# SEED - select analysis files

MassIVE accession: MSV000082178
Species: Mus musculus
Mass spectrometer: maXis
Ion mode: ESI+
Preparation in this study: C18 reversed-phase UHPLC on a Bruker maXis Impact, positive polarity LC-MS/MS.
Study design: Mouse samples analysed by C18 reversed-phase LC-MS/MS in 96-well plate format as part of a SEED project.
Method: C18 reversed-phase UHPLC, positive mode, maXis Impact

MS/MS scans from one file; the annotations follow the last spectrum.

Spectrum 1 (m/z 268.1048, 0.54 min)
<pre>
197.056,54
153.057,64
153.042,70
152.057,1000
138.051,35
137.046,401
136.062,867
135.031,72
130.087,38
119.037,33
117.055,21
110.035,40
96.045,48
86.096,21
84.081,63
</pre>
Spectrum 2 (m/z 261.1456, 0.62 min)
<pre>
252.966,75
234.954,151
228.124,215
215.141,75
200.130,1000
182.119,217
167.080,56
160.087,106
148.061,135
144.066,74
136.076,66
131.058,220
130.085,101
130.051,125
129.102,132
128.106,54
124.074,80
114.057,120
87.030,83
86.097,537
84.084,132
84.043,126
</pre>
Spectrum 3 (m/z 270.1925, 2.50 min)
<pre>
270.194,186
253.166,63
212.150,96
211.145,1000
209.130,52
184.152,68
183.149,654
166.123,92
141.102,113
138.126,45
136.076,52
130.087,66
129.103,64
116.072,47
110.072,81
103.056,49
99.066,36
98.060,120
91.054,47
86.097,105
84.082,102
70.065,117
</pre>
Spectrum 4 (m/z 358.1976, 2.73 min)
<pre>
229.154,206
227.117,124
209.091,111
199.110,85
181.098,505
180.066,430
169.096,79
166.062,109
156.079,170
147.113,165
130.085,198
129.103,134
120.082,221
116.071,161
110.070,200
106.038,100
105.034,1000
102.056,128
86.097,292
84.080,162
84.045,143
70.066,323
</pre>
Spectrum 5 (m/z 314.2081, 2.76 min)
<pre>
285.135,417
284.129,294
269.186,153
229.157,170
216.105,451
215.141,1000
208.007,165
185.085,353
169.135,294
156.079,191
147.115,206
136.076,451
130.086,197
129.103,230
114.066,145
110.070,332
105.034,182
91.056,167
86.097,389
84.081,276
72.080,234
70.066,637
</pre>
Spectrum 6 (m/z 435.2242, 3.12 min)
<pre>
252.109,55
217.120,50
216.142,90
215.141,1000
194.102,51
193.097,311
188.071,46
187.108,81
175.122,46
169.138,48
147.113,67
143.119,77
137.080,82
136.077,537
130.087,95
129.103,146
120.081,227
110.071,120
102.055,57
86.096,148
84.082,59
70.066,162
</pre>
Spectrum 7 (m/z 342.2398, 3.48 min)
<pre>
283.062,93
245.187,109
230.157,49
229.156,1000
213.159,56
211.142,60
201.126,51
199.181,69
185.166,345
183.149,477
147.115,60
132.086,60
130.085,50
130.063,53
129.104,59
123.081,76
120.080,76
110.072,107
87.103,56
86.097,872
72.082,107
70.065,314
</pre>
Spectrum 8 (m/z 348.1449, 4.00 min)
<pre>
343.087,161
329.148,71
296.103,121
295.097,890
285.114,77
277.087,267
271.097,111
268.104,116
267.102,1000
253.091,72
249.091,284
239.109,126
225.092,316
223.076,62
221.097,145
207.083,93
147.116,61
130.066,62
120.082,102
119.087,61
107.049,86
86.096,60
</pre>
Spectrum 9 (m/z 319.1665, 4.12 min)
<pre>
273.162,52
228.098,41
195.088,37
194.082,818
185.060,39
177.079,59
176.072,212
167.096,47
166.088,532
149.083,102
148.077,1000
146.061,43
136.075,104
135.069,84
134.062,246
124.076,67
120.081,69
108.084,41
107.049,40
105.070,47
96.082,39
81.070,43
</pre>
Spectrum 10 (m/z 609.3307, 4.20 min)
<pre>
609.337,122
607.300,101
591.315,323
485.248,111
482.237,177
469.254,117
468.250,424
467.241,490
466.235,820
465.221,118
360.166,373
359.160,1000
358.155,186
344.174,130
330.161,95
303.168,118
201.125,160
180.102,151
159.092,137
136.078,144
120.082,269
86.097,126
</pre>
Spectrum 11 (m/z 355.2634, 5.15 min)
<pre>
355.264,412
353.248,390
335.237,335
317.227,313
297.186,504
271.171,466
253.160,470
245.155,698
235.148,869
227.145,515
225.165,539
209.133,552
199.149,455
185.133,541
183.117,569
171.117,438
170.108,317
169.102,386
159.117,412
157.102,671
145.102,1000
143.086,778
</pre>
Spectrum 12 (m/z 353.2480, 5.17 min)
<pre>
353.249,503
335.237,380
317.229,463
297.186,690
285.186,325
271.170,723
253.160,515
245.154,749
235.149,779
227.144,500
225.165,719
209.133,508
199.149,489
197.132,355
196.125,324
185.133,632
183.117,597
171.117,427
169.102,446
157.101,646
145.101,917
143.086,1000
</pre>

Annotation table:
1 (268.1048): Likely formula C10H13N5O4 ([M+H]+, ion C10H14N5O4+).
Ranked candidates for C10H13N5O4 [M+H]+: 0.14 2'-Deoxyguanosine, N=c1nc(O)c2ncn(C3CC(O)C(CO)O3)c2[nH]1; 0.86 something else
Fragment ions: 197.056 C8H9N2O4+ (loss of C2H5N3); 153.042 C5H5N4O2+; 152.057 C5H6N5O+; 137.046 C5H5N4O+; 136.062 C5H6N5+; 135.031 C5H3N4O+; 110.035 C4H4N3O+; 96.045 C5H6NO+; 84.081 C5H10N+
2 (261.1456): Likely formula C11H20N2O5 ([M+H]+, ion C11H21N2O5+). Class: Carboxylic acids and derivatives.
Fragment ions: 215.141 C10H19N2O3+ (loss of CH2O2); 200.130 C10H18NO3+ (loss of CH3NO2); 182.119 C10H16NO2+ (loss of CH5NO3); 148.061 C5H10NO4+; 144.066 C6H10NO3+; 136.076 C8H10NO+; 130.051 C5H8NO3+; 129.102 C6H13N2O+; 86.097 C5H12N+
3 (270.1925): Likely formula C12H23N5O2 ([M+H]+, ion C12H24N5O2+).
Ranked candidates for C12H23N5O2 [M+H]+: 0.44 cyclo(L-Leu-Arg), CC(C)CC1NC(=O)C(CCCNC(=N)N)NC1=O; 0.07 CCC(C)C1NC(=O)C(CCCNC(=N)N)NC1=O (in silico); 0.49 something else
Fragment ions: 270.194 C12H24N5O2+ (precursor); 253.166 C12H21N4O2+ (loss of NH3); 211.145 C11H19N2O2+ (loss of CH5N3); 209.130 C11H17N2O2+ (loss of CH7N3); 183.149 C10H19N2O+ (loss of C2H5N3O); 166.123 C10H16NO+; 141.102 C7H13N2O+; 136.076 C8H10NO+; 130.087 C6H12NO2+; 129.103 C6H13N2O+; 116.072 C5H10NO2+; 110.072 C5H8N3+; 103.056 C8H7+; 98.060 C5H8NO+; 91.054 C7H7+; 86.097 C5H12N+; 84.082 C5H10N+; 70.065 C4H8N+
4 (358.1976): Likely formula C16H27N3O6 ([M+H]+, ion C16H28N3O6+).
Fragment ions: 227.117 C11H17NO4+•; 199.110 C9H15N2O3+; 181.098 C9H13N2O2+; 180.066 C9H10NO3+; 166.062 C7H8N3O2+; 147.113 C6H15N2O2+; 129.103 C6H13N2O+; 120.082 C8H10N+; 116.071 C5H10NO2+; 105.034 C7H5O+; 102.056 C4H8NO2+; 86.097 C5H12N+; 84.080 C5H10N+; 84.045 C4H6NO+; 70.066 C4H8N+
5 (314.2081): Likely formula C15H27N3O4 ([M+H]+, ion C15H28N3O4+).
Ranked candidates for C15H27N3O4 [M+H]+: 0.08 Pro-Val-Val, CC(C)C(NC(=O)C(NC(=O)C1CCCN1)C(C)C)C(=O)O; 0.07 Val-Pro-Val, CC(C)C(N)C(=O)N1CCCC1C(=O)NC(C(=O)O)C(C)C; 0.85 something else
Fragment ions: 269.186 C14H25N2O3+ (loss of CH3NO); 229.157 C14H19N3+•; 215.141 C10H19N2O3+ (loss of C5H9NO); 185.085 C12H11NO+•; 169.135 C9H17N2O+; 147.115 C6H15N2O2+; 136.076 C8H10NO+; 130.086 C6H12NO2+; 129.103 C6H13N2O+; 114.066 C4H8N3O+; 105.034 C7H5O+; 91.056 C7H7+; 86.097 C5H12N+; 84.081 C5H10N+; 72.080 C4H10N+; 70.066 C4H8N+
6 (435.2242): Likely formula C21H30N4O6 ([M+H]+, ion C21H31N4O6+).
Ranked candidates for C21H30N4O6 [M+H]+: 0.14 CC(C)C(NC(=O)C1CCCN1C(=O)C(Cc1ccc(O)cc1)NC(=O)CN)C(=O)O (in silico); 0.07 CC(C)C(NC(=O)C1CCCN1C(=O)CNC(=O)C(N)Cc1ccc(O)cc1)C(=O)O (in silico); 0.79 something else
Fragment ions: 217.120 C9H17N2O4+; 215.141 C10H19N2O3+; 193.097 C10H13N2O2+; 188.071 C11H10NO2+; 187.108 C8H15N2O3+; 147.113 C6H15N2O2+; 143.119 C7H15N2O+; 136.077 C8H10NO+; 130.087 C6H12NO2+; 129.103 C6H13N2O+; 120.081 C8H10N+; 110.071 C5H8N3+; 102.055 C4H8NO2+; 86.096 C5H12N+; 84.082 C5H10N+; 70.066 C4H8N+
7 (342.2398): Tentative: diprotin A (C17H31N3O4, [M+H]+), CCC(C)C(N)C(=O)N1CCCC1C(=O)NC(C(=O)O)C(C)CC, or a close isomer. (Organic acids and derivatives / Carboxylic acids and derivatives).
Fragment ions: 229.156 C11H21N2O3+; 183.149 C10H19N2O+; 86.097 C5H12N+; 72.082 C4H10N+; 70.065 C4H8N+
8 (348.1449): Likely formula C18H18O6 ([M+NH4]+, ion C18H22NO6+).
Fragment ions: 295.097 C18H15O4+ (loss of 2 H2O + NH3); 285.114 C17H17O4+ (loss of CH5NO2); 277.087 C18H13O3+ (loss of H9NO3); 271.097 C16H15O4+ (loss of C2H7NO2); 267.102 C17H15O3+ (loss of CH7NO3); 249.091 C17H13O2+ (loss of CH9NO4); 239.109 C16H15O2+; 225.092 C15H13O2+; 223.076 C15H11O2+; 221.097 C16H13O+; 119.087 C9H11+; 107.049 C7H7O+
9 (319.1665): Likely formula C17H22N2O4 ([M+H]+, ion C17H23N2O4+).
Fragment ions: 273.162 C16H21N2O2+ (loss of CH2O2); 194.082 C10H12NO3+; 176.072 C10H10NO2+; 166.088 C9H12NO2+; 148.077 C9H10NO+; 146.061 C9H8NO+; 136.075 C8H10NO+; 134.062 C8H8NO+; 124.076 C7H10NO+; 120.081 C8H10N+; 107.049 C7H7O+; 105.070 C8H9+; 81.070 C6H9+
10 (609.3307): Likely formula C33H44N4O7 ([M+H]+, ion C33H45N4O7+).
Fragment ions: 609.337 C33H45N4O7+ (precursor); 485.248 C30H33N2O4+; 482.237 C31H32NO4+; 468.250 C26H34N3O5+; 467.241 C26H33N3O5+•; 466.235 C26H32N3O5+; 465.221 C30H29N2O3+; 359.160 C19H23N2O5+; 344.174 C19H24N2O4+•; 330.161 C21H20N3O+; 303.168 C12H23N4O5+; 201.125 C9H17N2O3+; 180.102 C10H14NO2+; 159.092 C10H11N2+; 120.082 C8H10N+; 86.097 C5H12N+
11 (355.2634): The ion is C24H35O2+.
Ranked candidates for C24H38O4 [M+H-2H2O]+: 0.10 Apocholic acid, CC(CCC(=O)O)C1CCC2=C3CCC4CC(O)CCC4(C)C3CC(O)C21C; 0.06 3a,7k-chenodeoxy-cholic-acid, CC(CCC(=O)O)C1CCC2C3C(=O)CC4CC(O)CCC4(C)C3CCC12C; 0.84 something else
Fragment ions: 355.264 C24H35O2+ (precursor); 297.186 C20H25O2+ (loss of C4H10); 271.171 C18H23O2+ (loss of C6H12); 253.160 C18H21O+; 245.155 C16H21O2+; 227.145 C16H19O+; 225.165 C17H21+; 209.133 C16H17+; 199.149 C15H19+; 185.133 C14H17+; 183.117 C14H15+; 171.117 C13H15+; 169.102 C13H13+; 159.117 C12H15+; 157.102 C12H13+; 145.102 C11H13+; 143.086 C11H11+
12 (353.2480): The ion is C24H33O2+. Class: Steroids and steroid derivatives.
Fragment ions: 353.249 C24H33O2+ (precursor); 335.237 C24H31O+ (loss of H2O); 317.229 C24H29+ (loss of 2 H2O); 297.186 C20H25O2+ (loss of C4H8); 285.186 C19H25O2+ (loss of C5H8); 271.170 C18H23O2+ (loss of C6H10); 253.160 C18H21O+; 245.154 C16H21O2+; 235.149 C18H19+; 227.144 C16H19O+; 225.165 C17H21+; 209.133 C16H17+; 199.149 C15H19+; 196.125 C15H16+•; 185.133 C14H17+; 183.117 C14H15+; 171.117 C13H15+; 169.102 C13H13+; 157.101 C12H13+; 145.101 C11H13+; 143.086 C11H11+
